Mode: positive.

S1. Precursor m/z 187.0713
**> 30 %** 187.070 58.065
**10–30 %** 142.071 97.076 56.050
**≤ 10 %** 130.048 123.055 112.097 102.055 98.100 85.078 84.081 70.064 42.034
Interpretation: The ion is C7H11N2O4+. Elutes at 58 s.
Fragment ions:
  187.070 precursor
  123.055 C6H7N2O+
  102.055 C4H8NO2+
  97.076 C5H9N2+
  84.081 C5H10N+
  58.065 C3H8N+
  56.050 C3H6N+
  42.034 C2H4N+

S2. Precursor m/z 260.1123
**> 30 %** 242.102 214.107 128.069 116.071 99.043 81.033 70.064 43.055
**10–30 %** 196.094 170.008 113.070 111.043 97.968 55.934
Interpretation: The ion is C11H18NO6+. Likely class: Carboxylic acids and derivatives. Elutes at 60 s.
Fragment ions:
  242.102 C11H16NO5+
  214.107 C10H16NO4+
  116.071 C5H10NO2+
  111.043 C6H7O2+
  99.043 C5H7O2+
  81.033 C5H5O+
  43.055 C3H7+

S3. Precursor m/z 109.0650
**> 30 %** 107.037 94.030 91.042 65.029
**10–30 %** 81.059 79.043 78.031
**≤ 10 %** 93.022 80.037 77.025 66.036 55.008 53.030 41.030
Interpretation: Not annotated. Elutes at 108 s.

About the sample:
Sample origin: Homo sapiens
Instrument: 6545 Q-TOF LC/MS
Dose: 5 uL injection
Method: reversed-phase LC
Study: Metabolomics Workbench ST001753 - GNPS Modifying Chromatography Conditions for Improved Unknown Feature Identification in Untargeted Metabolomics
Keywords: GNPS
MassIVE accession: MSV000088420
